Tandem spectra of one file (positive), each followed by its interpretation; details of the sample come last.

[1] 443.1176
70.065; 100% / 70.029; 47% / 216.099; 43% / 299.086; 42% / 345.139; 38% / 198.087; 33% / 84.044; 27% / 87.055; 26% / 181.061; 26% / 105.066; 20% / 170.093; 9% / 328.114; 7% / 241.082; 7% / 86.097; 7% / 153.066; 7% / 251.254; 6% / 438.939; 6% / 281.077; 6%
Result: Ion C13H24N4O11P+, likely [M+H]+ of C13H23N4O11P; structure open. Eluted at 2.5 min.
Peak formulas, by exact mass: 70.029 C3H4NO+; 70.065 C4H8N+; 84.044 C4H6NO+; 86.097 C5H12N+; 87.055 C3H7N2O+; 105.066 C3H9N2O2+; 153.066 C7H9N2O2+; 170.093 C7H12N3O2+; 181.061 C8H9N2O3+; 198.087 C8H12N3O3+; 216.099 C6H19NO5P+; 241.082 C10H13N2O5+; 281.077 C12H13N2O6+
Possible structures for C13H23N4O11P [M+H]+ (probability): NC(=O)CCC(NC(=O)C(N)COP(=O)(O)O)C(=O)NC(CCC(=O)O)C(=O)O (in silico): 0.22; none of these: 0.78

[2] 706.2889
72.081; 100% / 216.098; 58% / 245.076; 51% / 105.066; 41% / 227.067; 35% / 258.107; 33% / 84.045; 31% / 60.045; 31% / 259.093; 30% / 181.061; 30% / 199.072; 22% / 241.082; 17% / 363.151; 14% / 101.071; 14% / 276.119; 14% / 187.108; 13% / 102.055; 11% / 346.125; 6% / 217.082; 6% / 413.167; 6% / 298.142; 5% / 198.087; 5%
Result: Ion C27H44N7O15+, likely [M+H]+ of C27H43N7O15; structure open. Eluted at 0.5 min.
Peak formulas, by exact mass: 60.045 C2H6NO+; 72.081 C4H10N+; 84.045 C4H6NO+; 101.071 C4H9N2O+; 102.055 C4H8NO2+; 105.066 C3H9N2O2+; 181.061 C8H9N2O3+; 187.108 C8H15N2O3+; 198.087 C8H12N3O3+; 199.072 C8H11N2O4+; 216.098 C8H14N3O4+; 217.082 C8H13N2O5+; 241.082 C10H13N2O5+; 245.076 C9H13N2O6+; 258.107 C8H14N6O4+•; 259.093 C10H15N2O6+; 276.119 C10H18N3O6+; 298.142 C14H16N7O+; 363.151 C13H23N4O8+

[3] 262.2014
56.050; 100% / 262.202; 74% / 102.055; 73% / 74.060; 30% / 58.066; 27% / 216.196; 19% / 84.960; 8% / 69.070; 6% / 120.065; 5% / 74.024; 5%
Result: Ion C13H28NO4+, likely [M+H]+ of C13H27NO4; structure open. Class: Carboxylic acids and derivatives. Eluted at 3.0 min.
Peak formulas, by exact mass: 56.050 C3H6N+; 58.066 C3H8N+; 69.070 C5H9+; 74.024 C2H4NO2+; 74.060 C3H8NO+; 102.055 C4H8NO2+; 120.065 C4H10NO3+; 216.196 C12H26NO2+ (loss of CH2O2); 262.202 precursor
Possible structures for C13H27NO4 [M+H]+ (probability): NC(CCOCCCCCCCCCO)C(=O)O (in silico): 0.10; none of these: 0.90

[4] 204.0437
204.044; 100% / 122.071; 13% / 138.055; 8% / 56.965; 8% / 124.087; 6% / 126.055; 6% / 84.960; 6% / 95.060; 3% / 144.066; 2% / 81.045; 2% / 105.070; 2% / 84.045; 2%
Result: Composition C6H10N3O3S+; not identified further. Another ion of the same compound would help confirm this. Eluted at 2.4 min.
Peak formulas, by exact mass: 81.045 C4H5N2+; 84.045 C4H6NO+; 95.060 C5H7N2+; 122.071 C6H8N3+ (loss of H2O3S); 124.087 C6H10N3+ (loss of SO3); 126.055 C6H8NO2+ (loss of H2N2OS); 144.066 C6H10NO3+ (loss of N2S); 204.044 precursor

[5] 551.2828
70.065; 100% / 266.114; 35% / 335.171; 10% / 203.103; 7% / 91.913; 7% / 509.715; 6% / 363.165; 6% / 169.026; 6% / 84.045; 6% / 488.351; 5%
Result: Ion C25H39N6O8+, likely [M+H]+ of C25H38N6O8; structure open. Class: Polypeptides. Eluted at 2.7 min.
Peak formulas, by exact mass: 70.065 C4H8N+; 84.045 C4H6NO+; 266.114 C12H16N3O4+

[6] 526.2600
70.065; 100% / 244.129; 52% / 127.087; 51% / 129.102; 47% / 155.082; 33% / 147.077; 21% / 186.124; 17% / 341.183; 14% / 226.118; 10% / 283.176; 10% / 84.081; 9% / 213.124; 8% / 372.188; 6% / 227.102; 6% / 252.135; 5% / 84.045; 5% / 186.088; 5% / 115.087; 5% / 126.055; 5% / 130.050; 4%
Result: Ion C22H36N7O8+, likely [M+H]+ of C22H35N7O8; structure open. Class: Polypeptides. Eluted at 0.4 min.
Peak formulas, by exact mass: 70.065 C4H8N+; 84.045 C4H6NO+; 84.081 C5H10N+; 115.087 C5H11N2O+; 126.055 C6H8NO2+; 127.087 C6H11N2O+; 129.102 C6H13N2O+; 130.050 C5H8NO3+; 147.077 C5H11N2O3+; 155.082 C7H11N2O2+; 186.088 C7H12N3O3+; 186.124 C8H16N3O2+; 213.124 C10H17N2O3+; 226.118 C10H16N3O3+; 227.102 C10H15N2O4+; 244.129 C10H18N3O4+; 252.135 C12H18N3O3+; 341.183 C15H25N4O5+; 372.188 C15H26N5O6+
Possible structures for C22H35N7O8 [M+H]+ (probability): NCC(=O)N1CCCC1C(=O)N1CCCC1C(=O)NC(CCC(N)=O)C(=O)NC(CCC(N)=O)C(=O)O (in silico): 0.22; none of these: 0.78

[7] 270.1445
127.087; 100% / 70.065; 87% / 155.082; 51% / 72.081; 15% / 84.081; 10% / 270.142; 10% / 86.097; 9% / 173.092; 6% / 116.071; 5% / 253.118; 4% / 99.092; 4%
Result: Composition C12H20N3O4+; not identified further. Class: Polypeptides. Eluted at 0.4 min.
Peak formulas, by exact mass: 70.065 C4H8N+; 72.081 C4H10N+; 84.081 C5H10N+; 86.097 C5H12N+; 99.092 C5H11N2+; 116.071 C5H10NO2+; 127.087 C6H11N2O+; 155.082 C7H11N2O2+; 173.092 C7H13N2O3+ (loss of C5H7NO); 253.118 C12H17N2O4+ (loss of NH3)

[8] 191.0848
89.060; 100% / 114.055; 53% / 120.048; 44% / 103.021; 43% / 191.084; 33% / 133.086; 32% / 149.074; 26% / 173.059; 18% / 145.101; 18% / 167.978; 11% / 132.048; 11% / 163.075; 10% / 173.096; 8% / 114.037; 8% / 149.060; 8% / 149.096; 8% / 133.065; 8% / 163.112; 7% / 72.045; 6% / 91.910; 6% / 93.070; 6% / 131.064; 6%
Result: Ion C7H15N2O2S+, likely [M+H]+ of C7H14N2O2S; structure open. Class: Carboxylic acids and derivatives. Eluted at 2.5 min.
Peak formulas, by exact mass: 72.045 C3H6NO+; 93.070 C7H9+ (loss of H6N2O2S); 103.021 C4H7OS+ (loss of C3H8N2O); 114.037 C5H8NS+ (loss of C2H7NO2); 114.055 C5H8NO2+ (loss of C2H7NS); 120.048 C4H10NOS+ (loss of C3H5NO); 131.064 C5H11N2S+ (loss of C2H4O2); 132.048 C5H10NOS+ (loss of C2H5NO); 149.074 C5H13N2OS+ (loss of C2H2O); 191.084 precursor

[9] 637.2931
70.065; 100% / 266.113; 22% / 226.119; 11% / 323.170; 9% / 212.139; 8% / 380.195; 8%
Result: Ion C27H41N8O10+, likely [M+H]+ of C27H40N8O10; structure open. Class: Polypeptides. Eluted at 0.6 min.
Peak formulas, by exact mass: 70.065 C4H8N+; 226.119 C10H16N3O3+; 266.113 C12H16N3O4+
Possible structures for C27H40N8O10 [M+H]+ (probability): NC(=O)CCC(NC(=O)C(CCC(N)=O)NC(=O)C1CCCN1C(=O)C1CCCN1C(=O)CNC(=O)C1CCC(=O)N1)C(=O)O (in silico): 0.16; none of these: 0.84

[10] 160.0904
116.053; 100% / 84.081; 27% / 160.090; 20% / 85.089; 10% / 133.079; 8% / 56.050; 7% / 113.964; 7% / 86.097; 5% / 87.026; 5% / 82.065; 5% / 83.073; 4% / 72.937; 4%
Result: Ion C6H14N3S+, likely [M+H]+ of C6H13N3S; structure open. Eluted at 0.7 min.
Peak formulas, by exact mass: 56.050 C3H6N+; 82.065 C5H8N+ (loss of CH6N2S); 84.081 C5H10N+ (loss of CH4N2S); 86.097 C5H12N+ (loss of CH2N2S); 87.026 C4H7S+ (loss of C2H7N3); 116.053 C5H10NS+ (loss of CH4N2); 133.079 C5H13N2S+ (loss of HCN); 160.090 precursor
Possible structures for C6H13N3S [M+H]+ (probability): N#CSNCCCCCN (in silico): 0.18; none of these: 0.82

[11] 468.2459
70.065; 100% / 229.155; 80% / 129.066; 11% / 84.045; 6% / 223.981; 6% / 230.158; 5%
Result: Composition C21H34N5O7+; not identified further. Eluted at 1.6 min.
Peak formulas, by exact mass: 70.065 C4H8N+; 84.045 C4H6NO+; 129.066 C5H9N2O2+; 229.155 C11H21N2O3+

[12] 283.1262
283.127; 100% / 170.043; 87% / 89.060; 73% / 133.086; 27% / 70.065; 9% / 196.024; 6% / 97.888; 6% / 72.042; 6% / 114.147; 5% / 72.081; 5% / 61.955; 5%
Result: Ion C11H20N2NaO5+, likely [M+Na]+ of C11H20N2O5; structure open. Class: Carboxylic acids and derivatives. Eluted at 2.1 min.
Peak formulas, by exact mass: 70.065 C4H8N+; 72.081 C4H10N+; 89.060 C4H9O2+; 133.086 C6H13O3+; 170.043 C5H9NNaO4+; 283.127 precursor
Possible structures for C11H20N2O5 [M+Na]+ (probability): Isoleucylglutamate, CCC(C)C(N)C(=O)NC(CCC(=O)O)C(=O)O: 0.07; Leu-Glu, CC(C)CC(N)C(=O)NC(CCC(=O)O)C(=O)O: 0.05; none of these: 0.88

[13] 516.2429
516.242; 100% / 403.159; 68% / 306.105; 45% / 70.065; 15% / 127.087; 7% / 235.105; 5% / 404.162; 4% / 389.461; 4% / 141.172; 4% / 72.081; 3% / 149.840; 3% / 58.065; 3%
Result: Ion C23H35N5NaO7+, likely [M+Na]+ of C23H35N5O7; structure open. Class: Polypeptides. Eluted at 2.9 min.
Peak formulas, by exact mass: 58.065 C3H8N+; 70.065 C4H8N+; 72.081 C4H10N+; 127.087 C6H11N2O+; 235.105 C10H16N2NaO3+; 403.159 C17H24N4NaO6+; 516.242 precursor

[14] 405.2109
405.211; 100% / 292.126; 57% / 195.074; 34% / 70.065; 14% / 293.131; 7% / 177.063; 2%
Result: Ion C18H30N4NaO5+, likely [M+Na]+ of C18H30N4O5; structure open. Class: Polypeptides. Eluted at 2.2 min.
Peak formulas, by exact mass: 70.065 C4H8N+; 177.063 C7H10N2NaO2+; 195.074 C7H12N2NaO3+; 292.126 C12H19N3NaO4+; 405.211 precursor
Possible structures for C18H30N4O5 [M+Na]+ (probability): CC(C)CC(NC(=O)C1CCCN1C(=O)C1CCCN1C(=O)CN)C(=O)O (in silico): 0.09; CCC(C)C(NC(=O)C1CCCN1C(=O)C1CCCN1C(=O)CN)C(=O)O (in silico): 0.07; none of these: 0.84

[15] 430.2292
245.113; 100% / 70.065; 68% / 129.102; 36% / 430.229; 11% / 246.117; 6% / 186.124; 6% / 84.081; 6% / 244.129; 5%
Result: Ion C18H32N5O7+, likely [M+H]+ of C18H31N5O7; structure open. Class: Polypeptides. Eluted at 0.4 min.
Peak formulas, by exact mass: 70.065 C4H8N+; 84.081 C5H10N+; 129.102 C6H13N2O+; 186.124 C8H16N3O2+; 244.129 C10H18N3O4+; 245.113 C10H17N2O5+; 430.229 precursor
Possible structures for C18H31N5O7 [M+H]+ (probability): NCCCCC(NC(=O)CN)C(=O)N1CCCC1C(=O)NC(CCC(=O)O)C(=O)O (in silico): 0.19; none of these: 0.81

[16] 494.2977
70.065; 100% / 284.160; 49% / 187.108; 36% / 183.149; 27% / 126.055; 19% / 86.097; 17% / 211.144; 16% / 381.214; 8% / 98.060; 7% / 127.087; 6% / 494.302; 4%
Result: Ion C24H40N5O6+, likely [M+H]+ of C24H39N5O6; structure open. Class: Polypeptides. Eluted at 2.2 min.
Peak formulas, by exact mass: 70.065 C4H8N+; 86.097 C5H12N+; 98.060 C5H8NO+; 126.055 C6H8NO2+; 127.087 C6H11N2O+; 183.149 C10H19N2O+; 187.108 C8H15N2O3+; 211.144 C11H19N2O2+; 284.160 C13H22N3O4+; 381.214 C18H29N4O5+; 494.302 precursor

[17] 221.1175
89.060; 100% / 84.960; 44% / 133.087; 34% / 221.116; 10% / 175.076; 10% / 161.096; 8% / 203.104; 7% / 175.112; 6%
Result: Composition C13H17O3+; not identified further. Eluted at 1.7 min.
Peak formulas, by exact mass: 161.096 C11H13O+ (loss of C2H4O2); 175.076 C11H11O2+ (loss of C2H6O); 175.112 C12H15O+ (loss of CH2O2); 221.116 precursor

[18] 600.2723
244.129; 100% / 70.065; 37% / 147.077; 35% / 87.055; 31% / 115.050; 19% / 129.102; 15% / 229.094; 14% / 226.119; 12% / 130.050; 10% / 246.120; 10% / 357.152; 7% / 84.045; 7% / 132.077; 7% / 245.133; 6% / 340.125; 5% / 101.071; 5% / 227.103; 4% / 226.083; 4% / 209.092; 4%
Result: Ion C23H38N9O10+, likely [M+H]+ of C23H37N9O10; structure open. Class: Polypeptides. Eluted at 0.4 min.
Peak formulas, by exact mass: 70.065 C4H8N+; 84.045 C4H6NO+; 87.055 C3H7N2O+; 101.071 C4H9N2O+; 115.050 C4H7N2O2+; 129.102 C6H13N2O+; 130.050 C5H8NO3+; 132.077 C4H10N3O2+; 147.077 C5H11N2O3+; 209.092 C10H13N2O3+; 226.119 C10H16N3O3+; 227.103 C10H15N2O4+; 229.094 C8H13N4O4+; 244.129 C10H18N3O4+; 246.120 C8H16N5O4+

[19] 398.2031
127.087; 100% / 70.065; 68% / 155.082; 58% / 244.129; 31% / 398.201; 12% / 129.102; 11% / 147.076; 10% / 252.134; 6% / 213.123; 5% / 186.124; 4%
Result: Ion C17H28N5O6+, likely [M+H]+ of C17H27N5O6; structure open. Class: Polypeptides. Eluted at 0.4 min.
Peak formulas, by exact mass: 70.065 C4H8N+; 127.087 C6H11N2O+; 129.102 C6H13N2O+; 147.076 C5H11N2O3+; 155.082 C7H11N2O2+; 186.124 C8H16N3O2+; 213.123 C10H17N2O3+; 244.129 C10H18N3O4+; 252.134 C12H18N3O3+; 398.201 precursor
Possible structures for C17H27N5O6 [M+H]+ (probability): NCC(=O)N1CCCC1C(=O)N1CCCC1C(=O)NC(CCC(N)=O)C(=O)O (in silico): 0.22; none of these: 0.78

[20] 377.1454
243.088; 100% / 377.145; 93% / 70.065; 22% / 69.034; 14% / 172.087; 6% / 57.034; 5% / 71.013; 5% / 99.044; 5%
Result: Formula C17H20N4O6, ion [M+H]+. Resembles Riboflavin (Cc1cc2nc3c(=O)[nH]c(=O)nc-3n(CC(O)C(O)C(O)CO)c2cc1C) but not peak for peak; possibly an isomer. Compound class: Organoheterocyclic compounds > Pteridines and derivatives. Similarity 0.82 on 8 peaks. Eluted at 2.5 min.
Peak formulas, by exact mass: 57.034 C3H5O+; 69.034 C4H5O+; 71.013 C3H3O2+; 99.044 C5H7O2+; 172.087 C10H10N3+; 243.088 C12H11N4O2+; 377.145 precursor

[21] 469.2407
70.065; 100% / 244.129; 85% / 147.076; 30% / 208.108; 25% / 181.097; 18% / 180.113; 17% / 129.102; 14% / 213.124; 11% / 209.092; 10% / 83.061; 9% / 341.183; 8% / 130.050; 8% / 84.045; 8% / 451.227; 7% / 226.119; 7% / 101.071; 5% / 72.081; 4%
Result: Ion C20H33N6O7+, likely [M+H]+ of C20H32N6O7; structure open. Class: Polypeptides. Eluted at 0.4 min.
Peak formulas, by exact mass: 70.065 C4H8N+; 72.081 C4H10N+; 83.061 C4H7N2+; 84.045 C4H6NO+; 101.071 C4H9N2O+; 129.102 C6H13N2O+; 130.050 C5H8NO3+; 147.076 C5H11N2O3+; 180.113 C9H14N3O+; 181.097 C9H13N2O2+; 208.108 C10H14N3O2+; 209.092 C10H13N2O3+; 213.124 C10H17N2O3+; 226.119 C10H16N3O3+; 244.129 C10H18N3O4+; 341.183 C15H25N4O5+
Possible structures for C20H32N6O7 [M+H]+ (probability): NC(=O)CCC(N)C(=O)N1CCCC1C(=O)N1CCCC1C(=O)NC(CCC(N)=O)C(=O)O (in silico): 0.22; none of these: 0.78

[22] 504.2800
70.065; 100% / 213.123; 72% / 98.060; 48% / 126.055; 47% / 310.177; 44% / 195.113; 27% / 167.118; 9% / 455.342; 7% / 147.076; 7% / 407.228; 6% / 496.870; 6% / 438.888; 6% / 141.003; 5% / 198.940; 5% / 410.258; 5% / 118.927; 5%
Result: Ion C25H38N5O6+, likely [M+H]+ of C25H37N5O6; structure open. Eluted at 2.4 min.
Peak formulas, by exact mass: 70.065 C4H8N+; 98.060 C5H8NO+; 126.055 C6H8NO2+; 147.076 C5H11N2O3+; 167.118 C9H15N2O+; 195.113 C10H15N2O2+; 213.123 C10H17N2O3+; 310.177 C15H24N3O4+; 407.228 C20H31N4O5+ (loss of C5H7NO)
Possible structures for C25H37N5O6 [M+H]+ (probability): O=C(O)C1CCCN1C(=O)C1CCCN1C(=O)C1CCCN1C(=O)C1CCCN1C(=O)C1CCCN1: 0.53; none of these: 0.47

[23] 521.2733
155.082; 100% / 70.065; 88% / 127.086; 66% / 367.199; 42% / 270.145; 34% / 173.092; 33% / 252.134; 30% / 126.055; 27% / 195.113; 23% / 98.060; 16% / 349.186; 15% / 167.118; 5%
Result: Ion C24H37N6O7+, likely [M+H]+ of C24H36N6O7; structure open. Class: Polypeptides. Eluted at 0.5 min.
Peak formulas, by exact mass: 70.065 C4H8N+; 98.060 C5H8NO+; 126.055 C6H8NO2+; 127.086 C6H11N2O+; 155.082 C7H11N2O2+; 167.118 C9H15N2O+; 173.092 C7H13N2O3+; 195.113 C10H15N2O2+; 252.134 C12H18N3O3+; 270.145 C12H20N3O4+; 349.186 C17H25N4O4+; 367.199 C17H27N4O5+
Possible structures for C24H36N6O7 [M+H]+ (probability): NCC(=O)N1CCCC1C(=O)N1CCCC1C(=O)N1CCCC1C(=O)N1CCCC1C(=O)NCC(=O)O (in silico): 0.19; O=C(NCC(=O)N1CCCC1C(=O)N1CCCC1C(=O)NCC(=O)N1CCCC1C(=O)O)C1CCCN1: 0.11; none of these: 0.70

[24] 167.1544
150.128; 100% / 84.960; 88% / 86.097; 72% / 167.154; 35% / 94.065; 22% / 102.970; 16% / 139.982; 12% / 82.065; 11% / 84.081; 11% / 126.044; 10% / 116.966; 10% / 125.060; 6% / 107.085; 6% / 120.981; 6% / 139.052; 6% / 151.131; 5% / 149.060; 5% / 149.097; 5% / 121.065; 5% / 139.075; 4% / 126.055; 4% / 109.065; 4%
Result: Composition C10H19N2+; not identified further. Eluted at 2.3 min.
Peak formulas, by exact mass: 82.065 C5H8N+ (loss of C5H11N); 84.081 C5H10N+ (loss of C5H9N); 86.097 C5H12N+ (loss of C5H7N); 94.065 C6H8N+ (loss of C4H11N); 107.085 C8H11+ (loss of C2H8N2); 150.128 C10H16N+ (loss of NH3); 167.154 precursor

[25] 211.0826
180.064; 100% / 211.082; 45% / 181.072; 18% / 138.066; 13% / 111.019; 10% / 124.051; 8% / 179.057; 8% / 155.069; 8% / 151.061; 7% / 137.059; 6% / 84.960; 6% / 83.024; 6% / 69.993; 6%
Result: Ion C8H11N4O3+, likely [M+H]+ of C8H10N4O3; structure open. Class: Imidazopyrimidines. Eluted at 1.1 min.
Peak formulas, by exact mass: 69.993 C2NO2+; 83.024 C3H3N2O+; 111.019 C4H3N2O2+; 124.051 C5H6N3O+ (loss of C3H5NO2); 138.066 C6H8N3O+ (loss of C2H3NO2); 151.061 C6H7N4O+ (loss of C2H4O2); 179.057 C7H7N4O2+ (loss of CH4O); 180.064 C7H8N4O2+•; 181.072 C7H9N4O2+ (loss of CH2O); 211.082 precursor
Possible structures for C8H10N4O3 [M+H]+ (probability): COn1c(=O)c2c(ncn2C)n(C)c1=O (in silico): 0.15; 1-methoxy-3,8-dimethyl-7H-purine-2,6-dione, COn1c(=O)c2[nH]c(C)nc2n(C)c1=O: 0.07; 6-methoxy-1,4-dimethylpyrazolo[4,5-d]pyrimidine-5,7-dione, COn1c(=O)c2c(cnn2C)n(C)c1=O: 0.05; none of these: 0.73

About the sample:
Species: Homo sapiens
Instrument: Q Exactive
Preparation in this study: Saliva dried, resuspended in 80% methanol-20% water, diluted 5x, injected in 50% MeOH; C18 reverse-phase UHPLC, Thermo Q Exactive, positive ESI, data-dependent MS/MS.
Run details: extract: 80% methanol; time: 10:00 h; material: saliva
Data set: SEED - Saliva Dataset
Keywords: saliva, human, SEED
